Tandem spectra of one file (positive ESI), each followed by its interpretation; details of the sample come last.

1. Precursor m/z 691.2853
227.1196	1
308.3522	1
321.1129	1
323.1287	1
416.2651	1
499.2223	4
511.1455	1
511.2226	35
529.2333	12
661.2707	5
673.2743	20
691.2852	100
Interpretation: C35H42F3N2O9+ fits the precursor and fragments; [M+H]+ of C35H41F3N2O9. Structure not assigned. Retention 1.9 min.
Peaks: m/z 691.2852 C35H42F3N2O9+ (precursor); m/z 673.2743 C35H40F3N2O8+ loss of H2O; m/z 511.2226 C28H32FN2O6+; m/z 499.2223 C24H34FNO9+•

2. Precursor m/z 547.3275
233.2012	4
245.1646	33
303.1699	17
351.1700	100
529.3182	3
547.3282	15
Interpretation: Composition C32H43N4O4+; not identified further. (p = 0.93). Retention 2.0 min.
Candidates for C32H42N4O4 [M+H]+, with the chance of each: CNC1CCC(C(=O)NC(Cc2ccc(OC)cc2)C(=O)N2CCC(N3C(=O)C(C)(C)c4ccccc43)CC2)C1 20%; CNC1CCC(C(=O)NC(Cc2cccc(OC)c2)C(=O)N2CCC(N3C(=O)C(C)(C)c4ccccc43)CC2)C1 10%; CNC1CCC(C(N)=O)(C(Cc2ccc(OC)cc2)C(=O)N2CCC(N3C(=O)C(C)(C)c4ccccc43)CC2)C1 6%; CNC1CCC(C(N)=O)(C(Cc2cccc(OC)c2)C(=O)N2CCC(N3C(=O)C(C)(C)c4ccccc43)CC2)C1 5%; none of these 59%
Peaks: m/z 547.3282 C32H43N4O4+ (precursor); m/z 351.1700 C21H23N2O3+; m/z 303.1699 C17H23N2O3+; m/z 245.1646 C15H21N2O+; m/z 233.2012 C15H25N2+

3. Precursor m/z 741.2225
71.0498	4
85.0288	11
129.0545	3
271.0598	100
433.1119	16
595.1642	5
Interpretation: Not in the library, but it fragments like Kaempferol 3-O-neohesperidoside 7-O-glucoside (CC1OC(OC2C(Oc3c(-c4ccc(O)cc4)oc4cc(OC5OC(CO)C(O)C(O)C5O)cc(O)c4c3=O)OC(CO)C(O)C2O)C(O)C(O)C1O) offset by -15.9949 = -O. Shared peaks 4, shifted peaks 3. Formula C33H40O19, [M+H]+. Probably one oxygen fewer (a deoxy form); the site is not known. Retention 2.0 min.
Peaks: m/z 595.1642 C27H31O15+; m/z 433.1119 C21H21O10+; m/z 271.0598 C15H11O5+; m/z 129.0545 C6H9O3+; m/z 85.0288 C4H5O2+; m/z 71.0498 C4H7O+

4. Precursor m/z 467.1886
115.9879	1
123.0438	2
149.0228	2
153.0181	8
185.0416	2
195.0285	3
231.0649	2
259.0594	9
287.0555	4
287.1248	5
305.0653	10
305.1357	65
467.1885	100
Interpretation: Ion C21H32NaO10+, likely [M+Na]+ of C21H32O10; structure open. (p = 0.94). Retention 2.0 min.
Peaks: m/z 467.1885 C21H32NaO10+ (precursor); m/z 305.1357 C15H22NaO5+; m/z 287.1248 C15H20NaO4+; m/z 195.0285 C9H7O5+; m/z 153.0181 C7H5O4+

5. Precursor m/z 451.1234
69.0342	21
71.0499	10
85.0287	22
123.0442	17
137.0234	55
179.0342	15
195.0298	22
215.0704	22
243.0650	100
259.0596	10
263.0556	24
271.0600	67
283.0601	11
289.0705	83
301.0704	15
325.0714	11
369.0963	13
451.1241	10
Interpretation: Ion C21H23O11+, likely [M+H]+ of C21H22O11; structure open. Likely class: Flavonoids. (p = 0.93). Retention 2.1 min.
Peaks: m/z 451.1241 C21H23O11+ (precursor); m/z 369.0963 C20H17O7+ loss of CH6O4; m/z 325.0714 C18H13O6+; m/z 301.0704 C16H13O6+; m/z 289.0705 C15H13O6+; m/z 283.0601 C16H11O5+; m/z 271.0600 C15H11O5+; m/z 263.0556 C13H11O6+; m/z 259.0596 C14H11O5+; m/z 243.0650 C14H11O4+; m/z 215.0704 C13H11O3+; m/z 195.0298 C9H7O5+; m/z 179.0342 C9H7O4+; m/z 137.0234 C7H5O3+; m/z 123.0442 C7H7O2+; m/z 85.0287 C4H5O2+; m/z 71.0499 C4H7O+; m/z 69.0342 C4H5O+

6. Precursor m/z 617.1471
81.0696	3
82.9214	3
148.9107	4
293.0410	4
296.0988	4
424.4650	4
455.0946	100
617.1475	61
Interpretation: Ion C27H30NaO15+, likely [M+Na]+ of C27H30O15; structure open. (p = 0.95). Retention 2.1 min.
Peaks: m/z 617.1475 C27H30NaO15+ (precursor); m/z 455.0946 C21H20NaO10+

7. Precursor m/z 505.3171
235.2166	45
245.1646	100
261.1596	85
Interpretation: Composition C30H41N4O3+; not identified further. (p = 0.98). Retention 2.3 min.
Peaks: m/z 261.1596 C15H21N2O2+; m/z 245.1646 C15H21N2O+; m/z 235.2166 C15H27N2+

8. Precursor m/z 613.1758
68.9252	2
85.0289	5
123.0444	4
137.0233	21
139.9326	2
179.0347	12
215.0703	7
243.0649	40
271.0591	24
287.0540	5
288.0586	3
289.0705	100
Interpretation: Composition C27H33O16+; not identified further. Likely class: Flavonoids. (p = 1.00). Retention 2.5 min.
Peaks: m/z 289.0705 C15H13O6+; m/z 287.0540 C15H11O6+; m/z 243.0649 C14H11O4+; m/z 215.0703 C13H11O3+; m/z 179.0347 C9H7O4+; m/z 137.0233 C7H5O3+; m/z 123.0444 C7H7O2+; m/z 85.0289 C4H5O2+

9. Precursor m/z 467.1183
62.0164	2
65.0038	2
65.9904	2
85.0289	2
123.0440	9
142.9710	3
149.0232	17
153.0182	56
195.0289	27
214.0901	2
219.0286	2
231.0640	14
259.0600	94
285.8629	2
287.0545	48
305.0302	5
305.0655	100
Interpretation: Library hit: Taxifolin 7-glucoside; C21H22O12; [M+H]+; O=C1c2c(O)cc(OC3OC(CO)C(O)C(O)C3O)cc2OC(c2ccc(O)c(O)c2)C1O. Stereochemistry is not determined. (Phenylpropanoids and polyketides > Flavonoids). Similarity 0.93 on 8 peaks. Retention 2.8 min.
Peaks: m/z 305.0655 C15H13O7+; m/z 287.0545 C15H11O6+; m/z 259.0600 C14H11O5+; m/z 195.0289 C9H7O5+; m/z 153.0182 C7H5O4+; m/z 149.0232 C8H5O3+; m/z 123.0440 C7H7O2+

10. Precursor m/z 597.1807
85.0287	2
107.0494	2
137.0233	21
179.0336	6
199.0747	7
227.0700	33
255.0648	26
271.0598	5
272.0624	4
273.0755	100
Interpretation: Composition C27H33O15+; not identified further. Likely class: Flavonoids. (p = 1.00). Retention 3.1 min.
Peaks: m/z 273.0755 C15H13O5+; m/z 271.0598 C15H11O5+; m/z 255.0648 C15H11O4+; m/z 227.0700 C14H11O3+; m/z 199.0747 C13H11O2+; m/z 179.0336 C9H7O4+; m/z 137.0233 C7H5O3+

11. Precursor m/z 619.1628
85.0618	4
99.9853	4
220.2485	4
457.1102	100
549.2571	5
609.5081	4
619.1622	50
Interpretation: Composition C27H32NaO15+; not identified further. (p = 0.95). Retention 3.1 min.
Candidates for C27H32O15 [M+Na]+, with the chance of each: O=C1CC(c2ccc(O)cc2)Oc2cc(OC3OC(CO)C(O)C(O)C3O)cc(OC3OC(CO)C(O)C(O)C3O)c21 12%; none of these 88%
Peaks: m/z 619.1622 C27H32NaO15+ (precursor); m/z 457.1102 C21H22NaO10+

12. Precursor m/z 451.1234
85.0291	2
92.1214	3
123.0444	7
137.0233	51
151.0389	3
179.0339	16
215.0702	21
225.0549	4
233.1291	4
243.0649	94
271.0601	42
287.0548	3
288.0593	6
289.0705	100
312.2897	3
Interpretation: Ion C21H23O11+, likely [M+H]+ of C21H22O11; structure open. Likely class: Flavonoids. (p = 0.98). Retention 3.1 min.
Peaks: m/z 289.0705 C15H13O6+; m/z 271.0601 C15H11O5+; m/z 243.0649 C14H11O4+; m/z 215.0702 C13H11O3+; m/z 179.0339 C9H7O4+; m/z 137.0233 C7H5O3+; m/z 123.0444 C7H7O2+

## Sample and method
Species: Baptisia tinctoria
MS platform: Orbitrap Fusion
Study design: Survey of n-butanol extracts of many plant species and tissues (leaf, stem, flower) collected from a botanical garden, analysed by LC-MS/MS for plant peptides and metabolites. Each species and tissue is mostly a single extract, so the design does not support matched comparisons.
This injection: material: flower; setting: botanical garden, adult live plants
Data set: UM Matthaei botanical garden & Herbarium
